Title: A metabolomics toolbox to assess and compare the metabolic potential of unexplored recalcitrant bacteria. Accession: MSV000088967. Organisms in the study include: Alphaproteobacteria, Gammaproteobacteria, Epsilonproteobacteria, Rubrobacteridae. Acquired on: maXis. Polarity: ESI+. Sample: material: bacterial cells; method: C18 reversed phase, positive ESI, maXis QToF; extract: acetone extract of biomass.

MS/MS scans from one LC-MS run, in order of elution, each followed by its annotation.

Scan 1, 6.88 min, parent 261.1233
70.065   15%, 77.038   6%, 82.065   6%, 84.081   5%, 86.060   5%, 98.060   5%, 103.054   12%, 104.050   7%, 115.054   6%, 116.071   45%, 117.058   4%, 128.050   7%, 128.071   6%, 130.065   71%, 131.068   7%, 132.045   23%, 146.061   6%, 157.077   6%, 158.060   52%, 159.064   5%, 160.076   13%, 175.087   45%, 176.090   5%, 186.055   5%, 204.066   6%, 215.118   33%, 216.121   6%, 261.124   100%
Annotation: Ion C14H17N2O3+, likely [M+H]+ of C14H16N2O3; structure open. Confidence 0.92.
Peaks:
- 261.124: C14H17N2O3+ (precursor)
- 215.118: C13H15N2O+
- 204.066: C11H10NO3+
- 186.055: C11H8NO2+
- 175.087: C10H11N2O+
- 160.076: C10H10NO+
- 158.060: C10H8NO+
- 157.077: C10H9N2+
- 146.061: C9H8NO+
- 132.045: C8H6NO+
- 130.065: C9H8N+
- 128.071: C6H10NO2+
- 128.050: C9H6N+
- 116.071: C5H10NO2+
- 115.054: C9H7+
- 104.050: C7H6N+
- 103.054: C8H7+
- 98.060: C5H8NO+
- 86.060: C4H8NO+
- 84.081: C5H10N+
- 82.065: C5H8N+
- 77.038: C6H5+
- 70.065: C4H8N+
Structure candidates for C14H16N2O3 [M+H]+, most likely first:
- CC1(C)NC(C(=O)O)CC12C(=O)Nc1ccccc12 (in silico): 14%
- other: 86%

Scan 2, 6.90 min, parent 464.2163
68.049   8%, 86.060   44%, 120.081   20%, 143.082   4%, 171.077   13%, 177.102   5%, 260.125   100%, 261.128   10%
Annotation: Ion C21H30N5O7+, likely [M+H]+ of C21H29N5O7; structure open. Class: Carboxylic acids and derivatives. Confidence 0.98.
Peaks:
- 260.125: C10H18N3O5+
- 177.102: C10H13N2O+
- 171.077: C7H11N2O3+
- 143.082: C6H11N2O2+
- 120.081: C8H10N+
- 86.060: C4H8NO+
- 68.049: C4H6N+
Structure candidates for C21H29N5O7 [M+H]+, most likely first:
- CC(NC(=O)CNC(=O)C1CC(O)CN1C(=O)C(Cc1ccccc1)NC(=O)CN)C(=O)O (in silico): 22%
- other: 78%

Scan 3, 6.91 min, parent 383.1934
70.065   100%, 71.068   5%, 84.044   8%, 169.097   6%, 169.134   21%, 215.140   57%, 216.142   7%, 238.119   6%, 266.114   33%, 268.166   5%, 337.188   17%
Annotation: Ion C17H27N4O6+, likely [M+H]+ of C17H26N4O6; structure open. Class: Polypeptides. Confidence 0.95.
Peaks:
- 337.188: C16H25N4O4+
- 268.166: C13H22N3O3+
- 266.114: C12H16N3O4+
- 238.119: C11H16N3O3+
- 215.140: C10H19N2O3+
- 169.134: C9H17N2O+
- 169.097: C8H13N2O2+
- 84.044: C4H6NO+
- 70.065: C4H8N+
Structure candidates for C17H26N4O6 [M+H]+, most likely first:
- CC(C)C(NC(=O)C1CCCN1C(=O)CNC(=O)C1CCC(=O)N1)C(=O)O (in silico): 20%
- other: 80%

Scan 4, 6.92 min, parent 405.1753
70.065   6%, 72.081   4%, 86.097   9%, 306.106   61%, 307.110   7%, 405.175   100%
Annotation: Ion C17H26N4NaO6+, likely [M+Na]+ of C17H26N4O6; structure open. Class: Polypeptides. Another ion of the same compound would help confirm this. Confidence 0.90.
Peaks:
- 405.175: C17H26N4NaO6+ (precursor)
- 306.106: C12H17N3NaO5+
- 86.097: C5H12N+
- 72.081: C4H10N+
- 70.065: C4H8N+

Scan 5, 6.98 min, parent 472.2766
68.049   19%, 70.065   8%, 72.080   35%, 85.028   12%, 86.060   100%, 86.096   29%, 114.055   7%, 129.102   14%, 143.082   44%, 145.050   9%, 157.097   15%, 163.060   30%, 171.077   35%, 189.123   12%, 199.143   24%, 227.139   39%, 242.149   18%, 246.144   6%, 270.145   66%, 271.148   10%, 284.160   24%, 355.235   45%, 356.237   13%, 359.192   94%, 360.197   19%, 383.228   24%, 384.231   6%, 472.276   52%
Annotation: Ion C21H38N5O7+, likely [M+H]+ of C21H37N5O7; structure open. Class: Carboxylic acids and derivatives. Confidence 0.91.
Peaks:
- 472.276: C21H38N5O7+ (precursor)
- 383.228: C18H31N4O5+
- 359.192: C15H27N4O6+
- 355.235: C17H31N4O4+
- 284.160: C13H22N3O4+
- 270.145: C12H20N3O4+
- 246.144: C10H20N3O4+
- 242.149: C11H20N3O3+
- 227.139: C11H19N2O3+
- 199.143: C10H19N2O2+
- 189.123: C8H17N2O3+
- 171.077: C7H11N2O3+
- 163.060: C6H11O5+
- 157.097: C7H13N2O2+
- 145.050: C6H9O4+
- 143.082: C6H11N2O2+
- 129.102: C6H13N2O+
- 114.055: C5H8NO2+
- 86.096: C5H12N+
- 86.060: C4H8NO+
- 85.028: C4H5O2+
- 72.080: C4H10N+
- 70.065: C4H8N+
- 68.049: C4H6N+

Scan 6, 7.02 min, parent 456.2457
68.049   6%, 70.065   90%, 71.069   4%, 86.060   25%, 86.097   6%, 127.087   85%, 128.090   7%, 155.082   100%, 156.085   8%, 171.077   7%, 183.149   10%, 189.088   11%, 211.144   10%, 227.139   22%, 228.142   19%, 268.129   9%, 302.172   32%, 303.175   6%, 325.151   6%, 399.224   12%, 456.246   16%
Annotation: Ion C20H34N5O7+, likely [M+H]+ of C20H33N5O7; structure open. Class: Polypeptides. Confidence 0.92.
Peaks:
- 456.246: C20H34N5O7+ (precursor)
- 399.224: C18H31N4O6+
- 325.151: C14H21N4O5+
- 302.172: C13H24N3O5+
- 268.129: C12H18N3O4+
- 227.139: C11H19N2O3+
- 211.144: C11H19N2O2+
- 189.088: C7H13N2O4+
- 183.149: C10H19N2O+
- 171.077: C7H11N2O3+
- 155.082: C7H11N2O2+
- 127.087: C6H11N2O+
- 86.097: C5H12N+
- 86.060: C4H8NO+
- 70.065: C4H8N+
- 68.049: C4H6N+
Structure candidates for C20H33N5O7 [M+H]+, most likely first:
- CC(C)CC(NC(=O)CNC(=O)C1CC(O)CN1C(=O)C1CCCN1C(=O)CN)C(=O)O (in silico): 9%
- CCC(C)C(NC(=O)CNC(=O)C1CC(O)CN1C(=O)C1CCCN1C(=O)CN)C(=O)O (in silico): 4%
- other: 87%

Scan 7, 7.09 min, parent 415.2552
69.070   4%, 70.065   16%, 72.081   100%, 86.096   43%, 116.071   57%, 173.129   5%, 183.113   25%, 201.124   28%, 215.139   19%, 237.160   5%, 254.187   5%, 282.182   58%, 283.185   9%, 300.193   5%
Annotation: Ion C19H35N4O6+, likely [M+H]+ of C19H34N4O6; structure open. Class: Polypeptides. Confidence 1.00.
Peaks:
- 300.193: C14H26N3O4+
- 282.182: C14H24N3O3+
- 254.187: C13H24N3O2+
- 237.160: C13H21N2O2+
- 215.139: C10H19N2O3+
- 201.124: C9H17N2O3+
- 183.113: C9H15N2O2+
- 173.129: C8H17N2O2+
- 116.071: C5H10NO2+
- 86.096: C5H12N+
- 72.081: C4H10N+
- 70.065: C4H8N+
- 69.070: C5H9+
Structure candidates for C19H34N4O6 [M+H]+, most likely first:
- CCC(C)C(N)C(=O)NC(CO)C(=O)NC(C(=O)N1CCCC1C(=O)O)C(C)C (in silico): 16%
- other: 84%

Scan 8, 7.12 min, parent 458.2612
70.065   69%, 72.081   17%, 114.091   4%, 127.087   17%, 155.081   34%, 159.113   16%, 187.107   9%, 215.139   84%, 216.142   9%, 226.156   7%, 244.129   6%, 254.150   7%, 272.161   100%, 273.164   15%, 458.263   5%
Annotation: Ion C20H36N5O7+, likely [M+H]+ of C20H35N5O7; structure open. Class: Polypeptides. Confidence 0.99.
Peaks:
- 458.263: C20H36N5O7+ (precursor)
- 272.161: C12H22N3O4+
- 254.150: C12H20N3O3+
- 244.129: C10H18N3O4+
- 226.156: C11H20N3O2+
- 215.139: C10H19N2O3+
- 187.107: C8H15N2O3+
- 159.113: C7H15N2O2+
- 155.081: C7H11N2O2+
- 127.087: C6H11N2O+
- 114.091: C6H12NO+
- 72.081: C4H10N+
- 70.065: C4H8N+
Structure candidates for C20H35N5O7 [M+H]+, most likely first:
- CC(C)C(NC(=O)C1CCCN1C(=O)CNC(=O)C(NC(=O)C(N)CO)C(C)C)C(=O)O (in silico): 17%
- other: 83%

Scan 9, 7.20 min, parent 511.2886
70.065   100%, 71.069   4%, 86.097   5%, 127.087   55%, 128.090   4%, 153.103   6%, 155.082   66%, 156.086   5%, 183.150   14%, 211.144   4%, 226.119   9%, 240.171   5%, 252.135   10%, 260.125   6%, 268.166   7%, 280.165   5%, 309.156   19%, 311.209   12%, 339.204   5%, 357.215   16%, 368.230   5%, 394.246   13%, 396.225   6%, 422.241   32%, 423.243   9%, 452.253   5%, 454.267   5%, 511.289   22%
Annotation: Ion C23H39N6O7+, likely [M+H]+ of C23H38N6O7; structure open. Class: Polypeptides. Confidence 0.95.
Peaks:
- 511.289: C23H39N6O7+ (precursor)
- 454.267: C21H36N5O6+
- 452.253: C21H34N5O6+
- 422.241: C20H32N5O5+
- 396.225: C18H30N5O5+
- 394.246: C19H32N5O4+
- 368.230: C17H30N5O4+
- 357.215: C16H29N4O5+
- 339.204: C16H27N4O4+
- 309.156: C14H21N4O4+
- 280.165: C14H22N3O3+
- 268.166: C13H22N3O3+
- 260.125: C10H18N3O5+
- 252.135: C12H18N3O3+
- 240.171: C12H22N3O2+
- 226.119: C10H16N3O3+
- 211.144: C11H19N2O2+
- 183.150: C10H19N2O+
- 155.082: C7H11N2O2+
- 153.103: C8H13N2O+
- 127.087: C6H11N2O+
- 86.097: C5H12N+
- 70.065: C4H8N+

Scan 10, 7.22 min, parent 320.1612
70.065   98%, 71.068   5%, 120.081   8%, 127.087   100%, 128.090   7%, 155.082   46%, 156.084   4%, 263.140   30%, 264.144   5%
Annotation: The ion is C16H22N3O4+. Class: Polypeptides. Confidence 1.00.
Peaks:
- 263.140: C14H19N2O3+
- 155.082: C7H11N2O2+
- 127.087: C6H11N2O+
- 120.081: C8H10N+
- 70.065: C4H8N+

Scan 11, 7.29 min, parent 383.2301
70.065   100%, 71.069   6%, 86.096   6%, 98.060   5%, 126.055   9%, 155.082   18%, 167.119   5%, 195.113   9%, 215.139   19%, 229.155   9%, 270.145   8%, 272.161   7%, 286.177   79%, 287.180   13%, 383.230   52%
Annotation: Ion C18H31N4O5+, likely [M+H]+ of C18H30N4O5; structure open. Class: Polypeptides. Confidence 1.00.
Peaks:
- 383.230: C18H31N4O5+ (precursor)
- 286.177: C13H24N3O4+
- 272.161: C12H22N3O4+
- 270.145: C12H20N3O4+
- 229.155: C11H21N2O3+
- 215.139: C10H19N2O3+
- 195.113: C10H15N2O2+
- 167.119: C9H15N2O+
- 155.082: C7H11N2O2+
- 126.055: C6H8NO2+
- 98.060: C5H8NO+
- 86.096: C5H12N+
- 70.065: C4H8N+
Structure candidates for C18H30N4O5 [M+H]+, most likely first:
- CC(C)CC(NC(=O)CNC(=O)C1CCCN1C(=O)C1CCCN1)C(=O)O (in silico): 8%
- CCC(C)C(NC(=O)CNC(=O)C1CCCN1C(=O)C1CCCN1)C(=O)O (in silico): 3%
- other: 89%

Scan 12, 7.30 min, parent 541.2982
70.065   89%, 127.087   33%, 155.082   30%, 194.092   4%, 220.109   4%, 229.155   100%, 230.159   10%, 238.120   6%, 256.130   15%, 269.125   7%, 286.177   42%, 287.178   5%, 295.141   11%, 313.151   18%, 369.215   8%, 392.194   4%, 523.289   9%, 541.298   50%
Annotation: Ion C24H41N6O8+, likely [M+H]+ of C24H40N6O8; structure open. Class: Polypeptides. Confidence 0.99.
Peaks:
- 541.298: C24H41N6O8+ (precursor)
- 523.289: C24H39N6O7+
- 392.194: C18H26N5O5+
- 369.215: C17H29N4O5+
- 313.151: C13H21N4O5+
- 286.177: C13H24N3O4+
- 256.130: C11H18N3O4+
- 238.120: C11H16N3O3+
- 229.155: C11H21N2O3+
- 220.109: C11H14N3O2+
- 155.082: C7H11N2O2+
- 127.087: C6H11N2O+
- 70.065: C4H8N+

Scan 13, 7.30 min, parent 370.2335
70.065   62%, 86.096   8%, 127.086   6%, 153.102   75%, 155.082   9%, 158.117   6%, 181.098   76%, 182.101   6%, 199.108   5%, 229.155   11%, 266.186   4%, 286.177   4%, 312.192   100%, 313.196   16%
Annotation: Ion C18H32N3O5+, likely [M+H]+ of C18H31N3O5; structure open. Confidence 0.95.
Peaks:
- 312.192: C15H26N3O4+
- 286.177: C13H24N3O4+
- 266.186: C14H24N3O2+
- 229.155: C11H21N2O3+
- 199.108: C9H15N2O3+
- 181.098: C9H13N2O2+
- 158.117: C8H16NO2+
- 155.082: C7H11N2O2+
- 153.102: C8H13N2O+
- 127.086: C6H11N2O+
- 86.096: C5H12N+
- 70.065: C4H8N+

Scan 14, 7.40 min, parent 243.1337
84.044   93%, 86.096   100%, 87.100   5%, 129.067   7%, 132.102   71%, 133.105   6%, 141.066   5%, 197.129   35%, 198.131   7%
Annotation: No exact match. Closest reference: Pyroglutamylvaline, CC(C)C(NC(=O)C1CCC(=O)N1)C(=O)O ([M+H]+ 229.1183), shifted by +14.0157 (+CH2). So [M+H]+ of C11H18N2O4. Reads as one more CH2 (methylated form or homolog). The link is tentative.
Peaks:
- 197.129: C10H17N2O2+
- 132.102: C6H14NO2+
- 129.067: C5H9N2O2+
- 86.096: C5H12N+
- 84.044: C4H6NO+

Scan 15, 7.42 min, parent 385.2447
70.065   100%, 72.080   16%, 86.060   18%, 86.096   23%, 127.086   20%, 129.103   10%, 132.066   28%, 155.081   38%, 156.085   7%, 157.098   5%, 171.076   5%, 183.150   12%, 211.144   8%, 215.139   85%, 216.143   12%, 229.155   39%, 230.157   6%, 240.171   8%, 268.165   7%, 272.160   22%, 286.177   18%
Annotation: Ion C18H33N4O5+, likely [M+H]+ of C18H32N4O5; structure open. Class: Polypeptides. Confidence 0.93.
Peaks:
- 286.177: C13H24N3O4+
- 272.160: C12H22N3O4+
- 268.165: C13H22N3O3+
- 240.171: C12H22N3O2+
- 229.155: C11H21N2O3+
- 215.139: C10H19N2O3+
- 211.144: C11H19N2O2+
- 183.150: C10H19N2O+
- 171.076: C7H11N2O3+
- 157.098: C7H13N2O2+
- 155.081: C7H11N2O2+
- 132.066: C5H10NO3+
- 129.103: C6H13N2O+
- 127.086: C6H11N2O+
- 86.096: C5H12N+
- 86.060: C4H8NO+
- 72.080: C4H10N+
- 70.065: C4H8N+

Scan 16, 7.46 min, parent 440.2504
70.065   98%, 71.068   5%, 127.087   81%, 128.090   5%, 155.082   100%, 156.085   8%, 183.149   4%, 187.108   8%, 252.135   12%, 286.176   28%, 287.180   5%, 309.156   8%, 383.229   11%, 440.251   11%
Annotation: Ion C20H34N5O6+, likely [M+H]+ of C20H33N5O6; structure open. Class: Polypeptides. Confidence 0.97.
Peaks:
- 440.251: C20H34N5O6+ (precursor)
- 383.229: C18H31N4O5+
- 309.156: C14H21N4O4+
- 286.176: C13H24N3O4+
- 252.135: C12H18N3O3+
- 187.108: C8H15N2O3+
- 183.149: C10H19N2O+
- 155.082: C7H11N2O2+
- 127.087: C6H11N2O+
- 70.065: C4H8N+
Structure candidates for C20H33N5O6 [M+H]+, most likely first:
- CCC(C)C(NC(=O)C1CCCN1C(=O)C1CCCN1C(=O)CN)C(=O)NCC(=O)O (in silico): 8%
- CC(C)CC(NC(=O)C1CCCN1C(=O)C1CCCN1C(=O)CN)C(=O)NCC(=O)O (in silico): 4%
- other: 88%

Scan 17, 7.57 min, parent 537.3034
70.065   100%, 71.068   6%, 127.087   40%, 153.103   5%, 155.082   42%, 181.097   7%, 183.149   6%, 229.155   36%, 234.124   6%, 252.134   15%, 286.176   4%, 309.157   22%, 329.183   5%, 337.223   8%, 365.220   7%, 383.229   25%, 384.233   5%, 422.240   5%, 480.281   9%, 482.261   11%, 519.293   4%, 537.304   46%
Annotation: Ion C25H41N6O7+, likely [M+H]+ of C25H40N6O7; structure open. Class: Polypeptides. Confidence 1.00.
Peaks:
- 537.304: C25H41N6O7+ (precursor)
- 519.293: C25H39N6O6+
- 482.261: C22H36N5O7+
- 480.281: C23H38N5O6+
- 422.240: C20H32N5O5+
- 383.229: C18H31N4O5+
- 365.220: C18H29N4O4+
- 329.183: C14H25N4O5+
- 309.157: C14H21N4O4+
- 286.176: C13H24N3O4+
- 252.134: C12H18N3O3+
- 234.124: C12H16N3O2+
- 229.155: C11H21N2O3+
- 183.149: C10H19N2O+
- 181.097: C9H13N2O2+
- 155.082: C7H11N2O2+
- 153.103: C8H13N2O+
- 127.087: C6H11N2O+
- 70.065: C4H8N+

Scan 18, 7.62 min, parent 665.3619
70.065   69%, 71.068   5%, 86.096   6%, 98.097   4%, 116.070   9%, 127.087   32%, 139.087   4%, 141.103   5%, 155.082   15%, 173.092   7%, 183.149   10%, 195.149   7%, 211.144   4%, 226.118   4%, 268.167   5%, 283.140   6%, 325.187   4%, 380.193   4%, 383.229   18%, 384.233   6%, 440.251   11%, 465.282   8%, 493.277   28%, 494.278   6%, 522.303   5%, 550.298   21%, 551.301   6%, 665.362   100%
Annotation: Ion C30H49N8O9+, likely [M+H]+ of C30H48N8O9; structure open. Class: Polypeptides. Confidence 0.97.
Peaks:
- 665.362: C30H49N8O9+ (precursor)
- 550.298: C25H40N7O7+
- 522.303: C24H40N7O6+
- 493.277: C23H37N6O6+
- 440.251: C20H34N5O6+
- 268.167: C13H22N3O3+
- 211.144: C11H19N2O2+
- 195.149: C11H19N2O+
- 183.149: C10H19N2O+
- 173.092: C7H13N2O3+
- 155.082: C7H11N2O2+
- 141.103: C7H13N2O+
- 139.087: C7H11N2O+
- 127.087: C6H11N2O+
- 116.070: C5H10NO2+
- 98.097: C6H12N+
- 86.096: C5H12N+
- 70.065: C4H8N+
Structure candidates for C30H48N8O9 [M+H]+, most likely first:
- CC(C)CC(NC(=O)C1CCCN1C(=O)CNC(=O)C(C)NC(=O)C1CCCN1C(=O)CN)C(=O)NCC(=O)N1CCCC1C(=O)O (in silico): 11%
- CCC(C)C(NC(=O)C1CCCN1C(=O)CNC(=O)C(C)NC(=O)C1CCCN1C(=O)CN)C(=O)NCC(=O)N1CCCC1C(=O)O (in silico): 5%
- other: 84%

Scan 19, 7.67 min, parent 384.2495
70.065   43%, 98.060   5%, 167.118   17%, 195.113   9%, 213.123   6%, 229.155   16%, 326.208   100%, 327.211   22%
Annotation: Ion C19H34N3O5+, likely [M+H]+ of C19H33N3O5; structure open. Confidence 0.93.
Peaks:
- 326.208: C16H28N3O4+
- 229.155: C11H21N2O3+
- 213.123: C10H17N2O3+
- 195.113: C10H15N2O2+
- 167.118: C9H15N2O+
- 98.060: C5H8NO+
- 70.065: C4H8N+

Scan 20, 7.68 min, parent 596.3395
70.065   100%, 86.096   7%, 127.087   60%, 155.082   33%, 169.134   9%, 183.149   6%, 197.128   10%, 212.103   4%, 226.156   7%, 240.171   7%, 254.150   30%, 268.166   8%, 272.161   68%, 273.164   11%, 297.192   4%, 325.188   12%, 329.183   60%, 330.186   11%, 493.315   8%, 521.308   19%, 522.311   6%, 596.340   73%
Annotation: Ion C27H46N7O8+, likely [M+H]+ of C27H45N7O8; structure open. Class: Polypeptides. Confidence 0.98.
Peaks:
- 596.340: C27H46N7O8+ (precursor)
- 521.308: C25H41N6O6+
- 493.315: C24H41N6O5+
- 329.183: C14H25N4O5+
- 268.166: C13H22N3O3+
- 254.150: C12H20N3O3+
- 240.171: C12H22N3O2+
- 226.156: C11H20N3O2+
- 212.103: C9H14N3O3+
- 197.128: C10H17N2O2+
- 183.149: C10H19N2O+
- 169.134: C9H17N2O+
- 155.082: C7H11N2O2+
- 127.087: C6H11N2O+
- 86.096: C5H12N+
- 70.065: C4H8N+
